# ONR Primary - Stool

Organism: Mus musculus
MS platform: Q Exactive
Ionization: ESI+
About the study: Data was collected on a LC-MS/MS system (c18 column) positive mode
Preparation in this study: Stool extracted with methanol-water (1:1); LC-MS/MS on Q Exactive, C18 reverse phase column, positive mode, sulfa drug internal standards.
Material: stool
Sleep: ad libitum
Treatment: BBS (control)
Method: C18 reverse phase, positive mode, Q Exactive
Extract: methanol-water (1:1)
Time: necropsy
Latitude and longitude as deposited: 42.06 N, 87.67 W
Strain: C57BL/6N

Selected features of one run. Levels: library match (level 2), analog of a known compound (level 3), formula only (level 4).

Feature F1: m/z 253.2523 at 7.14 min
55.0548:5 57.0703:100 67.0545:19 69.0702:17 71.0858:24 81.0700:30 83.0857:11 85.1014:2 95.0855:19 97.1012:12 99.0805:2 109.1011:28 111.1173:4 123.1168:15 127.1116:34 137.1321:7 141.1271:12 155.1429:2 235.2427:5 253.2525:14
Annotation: Ion formula C17H33O+; adduct and structure open. Likely class: Fatty Acyls.
Fragment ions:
  55.0548: C4H7+ (loss of C13H26O)
  57.0703: C4H9+ (loss of C13H24O)
  67.0545: C5H7+ (loss of C12H26O)
  69.0702: C5H9+ (loss of C12H24O)
  71.0858: C5H11+ (loss of C12H22O)
  81.0700: C6H9+ (loss of C11H24O)
  83.0857: C6H11+ (loss of C11H22O)
  95.0855: C7H11+ (loss of C10H22O)
  97.1012: C7H13+ (loss of C10H20O)
  109.1011: C8H13+ (loss of C9H20O)
  111.1173: C8H15+ (loss of C9H18O)
  123.1168: C9H15+ (loss of C8H18O)
  127.1116: C8H15O+ (loss of C9H18)
  137.1321: C10H17+ (loss of C7H16O)
  141.1271: C9H17O+ (loss of C8H16)
  235.2427: C17H31+ (loss of H2O)
  253.2525: precursor

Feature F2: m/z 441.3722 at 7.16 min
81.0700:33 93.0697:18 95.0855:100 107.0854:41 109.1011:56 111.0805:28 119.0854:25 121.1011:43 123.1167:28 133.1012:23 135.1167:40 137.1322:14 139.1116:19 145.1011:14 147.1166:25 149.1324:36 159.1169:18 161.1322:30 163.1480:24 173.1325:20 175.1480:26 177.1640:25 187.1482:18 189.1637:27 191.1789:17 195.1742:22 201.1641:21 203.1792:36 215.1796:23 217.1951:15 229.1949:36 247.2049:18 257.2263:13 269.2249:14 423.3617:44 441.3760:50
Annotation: Ion formula C30H49O2+; adduct and structure open.
Fragment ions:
  81.0700: C6H9+
  93.0697: C7H9+
  95.0855: C7H11+
  107.0854: C8H11+
  109.1011: C8H13+
  111.0805: C7H11O+
  119.0854: C9H11+
  121.1011: C9H13+
  123.1167: C9H15+
  133.1012: C10H13+
  135.1167: C10H15+
  137.1322: C10H17+
  139.1116: C9H15O+
  145.1011: C11H13+
  147.1166: C11H15+
  149.1324: C11H17+
  159.1169: C12H15+
  161.1322: C12H17+
  163.1480: C12H19+
  173.1325: C13H17+
  175.1480: C13H19+
  177.1640: C13H21+
  187.1482: C14H19+
  189.1637: C14H21+
  191.1789: C14H23+
  195.1742: C13H23O+
  201.1641: C15H21+
  203.1792: C15H23+
  215.1796: C16H23+
  217.1951: C16H25+
  229.1949: C17H25+
  247.2049: C17H27O+ (loss of C13H22O)
  257.2263: C19H29+ (loss of C11H20O2)
  423.3617: C30H47O+ (loss of H2O)
  441.3760: precursor

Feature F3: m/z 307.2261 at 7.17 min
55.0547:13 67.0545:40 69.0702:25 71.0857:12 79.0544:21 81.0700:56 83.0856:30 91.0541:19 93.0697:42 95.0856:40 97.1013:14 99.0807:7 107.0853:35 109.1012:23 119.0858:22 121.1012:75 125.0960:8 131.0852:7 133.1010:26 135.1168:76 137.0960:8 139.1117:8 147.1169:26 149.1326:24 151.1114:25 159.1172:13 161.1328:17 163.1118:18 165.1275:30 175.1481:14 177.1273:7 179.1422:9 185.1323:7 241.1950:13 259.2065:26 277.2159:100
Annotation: Ion formula C19H31O3+; adduct and structure open.
Fragment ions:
  55.0547: C4H7+
  67.0545: C5H7+
  69.0702: C5H9+
  71.0857: C5H11+
  79.0544: C6H7+
  81.0700: C6H9+
  83.0856: C6H11+
  91.0541: C7H7+
  93.0697: C7H9+
  95.0856: C7H11+
  97.1013: C7H13+
  99.0807: C6H11O+
  107.0853: C8H11+
  109.1012: C8H13+ (loss of C11H18O3)
  119.0858: C9H11+ (loss of C10H20O3)
  121.1012: C9H13+ (loss of C10H18O3)
  125.0960: C8H13O+ (loss of C11H18O2)
  131.0852: C10H11+ (loss of C9H20O3)
  133.1010: C10H13+ (loss of C9H18O3)
  135.1168: C10H15+ (loss of C9H16O3)
  137.0960: C9H13O+ (loss of C10H18O2)
  139.1117: C9H15O+ (loss of C10H16O2)
  147.1169: C11H15+ (loss of C8H16O3)
  149.1326: C11H17+ (loss of C8H14O3)
  151.1114: C10H15O+ (loss of C9H16O2)
  159.1172: C12H15+ (loss of C7H16O3)
  161.1328: C12H17+ (loss of C7H14O3)
  163.1118: C11H15O+ (loss of C8H16O2)
  165.1275: C11H17O+ (loss of C8H14O2)
  175.1481: C13H19+ (loss of C6H12O3)
  177.1273: C12H17O+ (loss of C7H14O2)
  179.1422: C12H19O+ (loss of C7H12O2)
  241.1950: C18H25+ (loss of CH6O3)
  259.2065: C18H27O+ (loss of CH4O2)
  277.2159: C18H29O2+ (loss of CH2O)

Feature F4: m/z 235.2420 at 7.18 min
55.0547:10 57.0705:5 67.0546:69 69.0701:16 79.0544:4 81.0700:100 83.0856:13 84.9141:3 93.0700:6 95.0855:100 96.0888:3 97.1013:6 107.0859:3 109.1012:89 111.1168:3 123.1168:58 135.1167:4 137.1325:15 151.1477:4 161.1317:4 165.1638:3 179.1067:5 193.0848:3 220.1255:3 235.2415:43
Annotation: Ion formula C17H31+; adduct and structure open.
Ranked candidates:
  9% heptadeca-8,10-dien-7-ol, CCCCCCC=CC=CC(O)CCCCCC as [M+H-H2O]+
  9% heptadeca-9,11-dien-8-ol, CCCCCC=CC=CC(O)CCCCCCC as [M+H-H2O]+
  9% heptadeca-7,9-dien-6-ol, CCCCCCCC=CC=CC(O)CCCCC as [M+H-H2O]+
  8% 3Z,6Z,9Z-Heptadecatriene, CCC=CCC=CCC=CCCCCCCC as [M+H]+
  65% none of these
Fragment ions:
  55.0547: C4H7+ (loss of C13H24)
  57.0705: C4H9+ (loss of C13H22)
  67.0546: C5H7+ (loss of C12H24)
  69.0701: C5H9+ (loss of C12H22)
  81.0700: C6H9+ (loss of C11H22)
  83.0856: C6H11+ (loss of C11H20)
  93.0700: C7H9+ (loss of C10H22)
  95.0855: C7H11+ (loss of C10H20)
  97.1013: C7H13+ (loss of C10H18)
  109.1012: C8H13+ (loss of C9H18)
  123.1168: C9H15+ (loss of C8H16)
  137.1325: C10H17+ (loss of C7H14)
  151.1477: C11H19+ (loss of C6H12)
  235.2415: precursor

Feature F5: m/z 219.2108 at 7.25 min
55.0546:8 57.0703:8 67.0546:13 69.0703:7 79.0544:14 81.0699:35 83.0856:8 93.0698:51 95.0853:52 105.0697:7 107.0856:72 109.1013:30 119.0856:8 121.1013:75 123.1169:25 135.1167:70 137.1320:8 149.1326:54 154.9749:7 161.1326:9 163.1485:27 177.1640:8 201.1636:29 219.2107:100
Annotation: Ion formula C16H27+; adduct and structure open.
Fragment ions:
  55.0546: C4H7+ (loss of C12H20)
  57.0703: C4H9+ (loss of C12H18)
  67.0546: C5H7+ (loss of C11H20)
  69.0703: C5H9+ (loss of C11H18)
  79.0544: C6H7+ (loss of C10H20)
  81.0699: C6H9+ (loss of C10H18)
  83.0856: C6H11+ (loss of C10H16)
  93.0698: C7H9+ (loss of C9H18)
  95.0853: C7H11+ (loss of C9H16)
  105.0697: C8H9+ (loss of C8H18)
  107.0856: C8H11+ (loss of C8H16)
  109.1013: C8H13+ (loss of C8H14)
  119.0856: C9H11+ (loss of C7H16)
  121.1013: C9H13+ (loss of C7H14)
  123.1169: C9H15+ (loss of C7H12)
  135.1167: C10H15+ (loss of C6H12)
  137.1320: C10H17+ (loss of C6H10)
  149.1326: C11H17+ (loss of C5H10)
  161.1326: C12H17+ (loss of C4H10)
  163.1485: C12H19+ (loss of C4H8)
  177.1640: C13H21+ (loss of C3H6)
  219.2107: precursor

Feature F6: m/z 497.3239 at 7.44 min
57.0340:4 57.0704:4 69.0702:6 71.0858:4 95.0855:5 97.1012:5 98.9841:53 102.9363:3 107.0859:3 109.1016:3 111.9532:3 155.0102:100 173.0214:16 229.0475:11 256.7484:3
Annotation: [M+H]+ of LPG O-18:1, C24H49O8P.
Fragment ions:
  57.0340: C3H5O+
  57.0704: C4H9+
  69.0702: C5H9+
  95.0855: C7H11+
  97.1012: C7H13+
  98.9841: H4O4P+
  155.0102: C3H8O5P+
  173.0214: C3H10O6P+
  229.0475: C6H14O7P+

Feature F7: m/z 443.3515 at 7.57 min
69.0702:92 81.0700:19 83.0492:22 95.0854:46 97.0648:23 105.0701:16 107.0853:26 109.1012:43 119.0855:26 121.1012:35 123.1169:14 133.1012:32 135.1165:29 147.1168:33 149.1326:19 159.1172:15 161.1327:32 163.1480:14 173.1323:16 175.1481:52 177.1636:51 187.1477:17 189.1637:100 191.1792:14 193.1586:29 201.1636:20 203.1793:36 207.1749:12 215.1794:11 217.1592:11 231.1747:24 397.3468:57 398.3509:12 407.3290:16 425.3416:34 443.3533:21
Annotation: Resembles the [M+H]+ spectrum of Betulonic acid (C=C(C)C1CCC2(C(=O)O)CCC3(C)C(CCC4C5(C)CCC(=O)C(C)(C)C5CCC43C)C12, m/z 455.3520); the precursor differs by -C. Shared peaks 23, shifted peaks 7. Likely C29H46O3, observed as [M+H]+. The formula is firmer than the structure.
Fragment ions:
  69.0702: C5H9+
  81.0700: C6H9+
  95.0854: C7H11+
  105.0701: C8H9+
  107.0853: C8H11+
  109.1012: C8H13+
  119.0855: C9H11+
  121.1012: C9H13+
  123.1169: C9H15+
  133.1012: C10H13+
  135.1165: C10H15+
  147.1168: C11H15+
  149.1326: C11H17+
  159.1172: C12H15+
  161.1327: C12H17+
  163.1480: C12H19+
  173.1323: C13H17+
  175.1481: C13H19+
  177.1636: C13H21+
  187.1477: C14H19+
  189.1637: C14H21+
  191.1792: C14H23+
  201.1636: C15H21+
  203.1793: C15H23+
  215.1794: C16H23+
  397.3468: C28H45O+ (loss of CH2O2)
  425.3416: C29H45O2+ (loss of H2O)
  443.3533: precursor

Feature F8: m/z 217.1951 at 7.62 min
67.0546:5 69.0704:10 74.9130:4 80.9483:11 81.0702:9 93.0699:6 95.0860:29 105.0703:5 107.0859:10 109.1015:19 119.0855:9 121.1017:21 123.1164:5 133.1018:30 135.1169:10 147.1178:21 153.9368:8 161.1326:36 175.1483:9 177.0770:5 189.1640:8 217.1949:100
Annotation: Ion formula C16H25+; adduct and structure open.
Fragment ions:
  67.0546: C5H7+ (loss of C11H18)
  69.0704: C5H9+ (loss of C11H16)
  81.0702: C6H9+ (loss of C10H16)
  93.0699: C7H9+ (loss of C9H16)
  95.0860: C7H11+ (loss of C9H14)
  105.0703: C8H9+ (loss of C8H16)
  107.0859: C8H11+ (loss of C8H14)
  109.1015: C8H13+ (loss of C8H12)
  119.0855: C9H11+ (loss of C7H14)
  121.1017: C9H13+ (loss of C7H12)
  123.1164: C9H15+ (loss of C7H10)
  133.1018: C10H13+ (loss of C6H12)
  135.1169: C10H15+ (loss of C6H10)
  147.1178: C11H15+ (loss of C5H10)
  161.1326: C12H17+ (loss of C4H8)
  175.1483: C13H19+ (loss of C3H6)
  189.1640: C14H21+ (loss of C2H4)
  217.1949: precursor

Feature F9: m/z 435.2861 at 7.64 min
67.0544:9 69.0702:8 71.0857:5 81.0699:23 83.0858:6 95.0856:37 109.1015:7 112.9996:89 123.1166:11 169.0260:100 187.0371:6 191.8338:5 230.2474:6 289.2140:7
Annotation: Likely formula C22H43O6P ([M+H]+, ion C22H44O6P+).
Ranked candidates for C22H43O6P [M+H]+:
  15% CCCCCCCCC=CCCCCCCC=COCC(O)COP(=O)(O)OC (in silico)
  85% none of these
Fragment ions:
  67.0544: C5H7+
  69.0702: C5H9+
  71.0857: C5H11+
  81.0699: C6H9+
  83.0858: C6H11+
  95.0856: C7H11+
  109.1015: C8H13+
  112.9996: CH6O4P+
  123.1166: C9H15+
  169.0260: C4H10O5P+
  187.0371: C4H12O6P+

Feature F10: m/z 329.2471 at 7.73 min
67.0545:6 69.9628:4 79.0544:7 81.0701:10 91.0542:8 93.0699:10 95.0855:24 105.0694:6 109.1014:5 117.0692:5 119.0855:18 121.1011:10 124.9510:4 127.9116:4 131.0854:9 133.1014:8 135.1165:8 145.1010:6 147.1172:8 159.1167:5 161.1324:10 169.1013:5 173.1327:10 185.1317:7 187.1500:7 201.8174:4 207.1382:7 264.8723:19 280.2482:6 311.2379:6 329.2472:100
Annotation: Ion formula C22H33O2+; adduct and structure open.
Fragment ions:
  67.0545: C5H7+
  79.0544: C6H7+
  81.0701: C6H9+
  91.0542: C7H7+
  93.0699: C7H9+
  95.0855: C7H11+
  105.0694: C8H9+
  109.1014: C8H13+
  117.0692: C9H9+
  119.0855: C9H11+
  121.1011: C9H13+
  131.0854: C10H11+ (loss of C12H22O2)
  133.1014: C10H13+ (loss of C12H20O2)
  135.1165: C10H15+ (loss of C12H18O2)
  145.1010: C11H13+ (loss of C11H20O2)
  147.1172: C11H15+ (loss of C11H18O2)
  159.1167: C12H15+ (loss of C10H18O2)
  161.1324: C12H17+ (loss of C10H16O2)
  169.1013: C13H13+ (loss of C9H20O2)
  173.1327: C13H17+ (loss of C9H16O2)
  185.1317: C14H17+ (loss of C8H16O2)
  207.1382: C13H19O2+ (loss of C9H14)
  311.2379: C22H31O+ (loss of H2O)
  329.2472: precursor

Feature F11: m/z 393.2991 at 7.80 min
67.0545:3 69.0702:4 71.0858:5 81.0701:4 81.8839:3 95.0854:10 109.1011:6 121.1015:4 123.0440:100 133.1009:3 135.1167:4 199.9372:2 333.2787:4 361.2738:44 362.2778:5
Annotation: Likely formula C24H40O4 ([M+H]+, ion C24H41O4+).
Ranked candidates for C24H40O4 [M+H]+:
  13% COC(=O)CCCCCCCCCCCCCCCCc1cc(O)cc(O)c1 (in silico)
  87% none of these
Fragment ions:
  69.0702: C5H9+
  71.0858: C5H11+
  95.0854: C7H11+
  109.1011: C8H13+
  123.0440: C7H7O2+
  135.1167: C10H15+
  361.2738: C23H37O3+ (loss of CH4O)

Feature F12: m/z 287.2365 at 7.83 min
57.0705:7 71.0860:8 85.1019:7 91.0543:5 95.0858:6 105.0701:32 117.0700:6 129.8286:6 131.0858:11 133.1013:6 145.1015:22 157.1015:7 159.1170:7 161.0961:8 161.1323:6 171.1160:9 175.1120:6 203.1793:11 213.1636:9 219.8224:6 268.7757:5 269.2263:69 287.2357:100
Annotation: Ion formula C20H31O+; adduct and structure open.
Fragment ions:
  57.0705: C4H9+
  71.0860: C5H11+
  85.1019: C6H13+
  91.0543: C7H7+ (loss of C13H24O)
  95.0858: C7H11+ (loss of C13H20O)
  105.0701: C8H9+ (loss of C12H22O)
  117.0700: C9H9+ (loss of C11H22O)
  131.0858: C10H11+ (loss of C10H20O)
  133.1013: C10H13+ (loss of C10H18O)
  145.1015: C11H13+ (loss of C9H18O)
  157.1015: C12H13+ (loss of C8H18O)
  159.1170: C12H15+ (loss of C8H16O)
  161.0961: C11H13O+ (loss of C9H18)
  161.1323: C12H17+ (loss of C8H14O)
  171.1160: C13H15+ (loss of C7H16O)
  175.1120: C12H15O+ (loss of C8H16)
  203.1793: C15H23+ (loss of C5H8O)
  213.1636: C16H21+ (loss of C4H10O)
  269.2263: C20H29+ (loss of H2O)
  287.2357: precursor

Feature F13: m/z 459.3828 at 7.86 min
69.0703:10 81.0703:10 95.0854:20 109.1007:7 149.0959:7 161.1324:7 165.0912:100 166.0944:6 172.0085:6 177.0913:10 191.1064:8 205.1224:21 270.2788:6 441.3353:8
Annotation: Ion formula C30H51O3+; adduct and structure open.
Fragment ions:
  69.0703: C5H9+
  81.0703: C6H9+
  95.0854: C7H11+
  109.1007: C8H13+
  149.0959: C10H13O+
  161.1324: C12H17+
  165.0912: C10H13O2+
  177.0913: C11H13O2+
  191.1064: C12H15O2+
  205.1224: C13H17O2+

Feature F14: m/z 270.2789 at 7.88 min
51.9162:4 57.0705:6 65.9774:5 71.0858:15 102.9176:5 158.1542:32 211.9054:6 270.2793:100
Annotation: Likely formula C17H35NO ([M+H]+, ion C17H36NO+).
Ranked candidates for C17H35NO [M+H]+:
  28% N,N-bis(2-ethylhexyl)formamide, CCCCC(CC)CN(C=O)CC(CC)CCCC
  6% N,N-dioctylformamide, CCCCCCCCN(C=O)CCCCCCCC
  4% N-octylnonanamide, CCCCCCCCNC(=O)CCCCCCCC
  62% none of these
Fragment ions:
  57.0705: C4H9+
  71.0858: C5H11+ (loss of C12H25NO)
  158.1542: C9H20NO+ (loss of C8H16)
  270.2793: precursor

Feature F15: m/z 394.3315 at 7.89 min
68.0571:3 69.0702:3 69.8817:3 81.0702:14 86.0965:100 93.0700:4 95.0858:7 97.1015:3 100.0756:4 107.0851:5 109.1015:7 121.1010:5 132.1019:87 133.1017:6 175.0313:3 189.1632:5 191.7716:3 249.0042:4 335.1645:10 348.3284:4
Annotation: C24H43NO3, seen as [M+H]+: FA 18:2 amide of leucine.
Fragment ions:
  81.0702: C6H9+
  86.0965: C5H12N+
  93.0700: C7H9+
  95.0858: C7H11+
  109.1015: C8H13+
  132.1019: C6H14NO2+

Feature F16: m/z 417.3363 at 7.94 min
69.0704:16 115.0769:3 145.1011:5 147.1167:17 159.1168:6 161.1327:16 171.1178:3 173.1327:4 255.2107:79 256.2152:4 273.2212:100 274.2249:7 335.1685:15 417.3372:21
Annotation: Tigogenin, C27H44O3, [M+H]+, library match (level 2). SMILES CC1CCC2(OC1)OC1CC3C4CCC5CC(O)CCC5(C)C4CCC3(C)C1C2C.
Fragment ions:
  69.0704: C5H9+
  145.1011: C11H13+
  147.1167: C11H15+
  159.1168: C12H15+
  161.1327: C12H17+
  173.1327: C13H17+
  255.2107: C19H27+ (loss of C8H18O3)
  273.2212: C19H29O+ (loss of C8H16O2)
  417.3372: precursor

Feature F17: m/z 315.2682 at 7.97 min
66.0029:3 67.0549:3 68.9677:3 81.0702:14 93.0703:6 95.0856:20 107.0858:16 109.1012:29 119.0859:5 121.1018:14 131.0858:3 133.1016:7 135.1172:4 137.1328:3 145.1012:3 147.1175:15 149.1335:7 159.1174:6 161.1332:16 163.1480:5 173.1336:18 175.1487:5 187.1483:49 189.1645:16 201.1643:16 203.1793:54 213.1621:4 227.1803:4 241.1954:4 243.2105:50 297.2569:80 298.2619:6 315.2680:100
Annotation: Ion formula C22H35O+; adduct and structure open.
Fragment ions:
  81.0702: C6H9+
  93.0703: C7H9+
  95.0856: C7H11+
  107.0858: C8H11+
  109.1012: C8H13+
  119.0859: C9H11+ (loss of C13H24O)
  121.1018: C9H13+ (loss of C13H22O)
  133.1016: C10H13+ (loss of C12H22O)
  135.1172: C10H15+ (loss of C12H20O)
  137.1328: C10H17+ (loss of C12H18O)
  147.1175: C11H15+ (loss of C11H20O)
  159.1174: C12H15+ (loss of C10H20O)
  161.1332: C12H17+ (loss of C10H18O)
  163.1480: C12H19+ (loss of C10H16O)
  175.1487: C13H19+ (loss of C9H16O)
  187.1483: C14H19+ (loss of C8H16O)
  189.1645: C14H21+ (loss of C8H14O)
  201.1643: C15H21+ (loss of C7H14O)
  203.1793: C15H23+ (loss of C7H12O)
  227.1803: C17H23+ (loss of C5H12O)
  241.1954: C18H25+ (loss of C4H10O)
  243.2105: C18H27+ (loss of C4H8O)
  297.2569: C22H33+ (loss of H2O)
  315.2680: precursor

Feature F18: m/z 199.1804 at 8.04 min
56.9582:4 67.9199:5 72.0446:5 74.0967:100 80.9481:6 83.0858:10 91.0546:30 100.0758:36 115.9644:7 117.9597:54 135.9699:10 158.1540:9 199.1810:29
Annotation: Likely formula C11H22N2O ([M+H]+, ion C11H23N2O+).
Ranked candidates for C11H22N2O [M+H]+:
  38% 3-cyclohexyl-1,1-diethylurea, CCN(CC)C(=O)NC1CCCCC1
  62% none of these
Fragment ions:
  72.0446: C3H6NO+ (loss of C8H17N)
  74.0967: C4H12N+ (loss of C7H11NO)
  83.0858: C6H11+ (loss of C5H12N2O)
  91.0546: C7H7+ (loss of C4H16N2O)
  100.0758: C5H10NO+ (loss of C6H13N)
  158.1540: C9H20NO+ (loss of C2H3N)
  199.1810: precursor
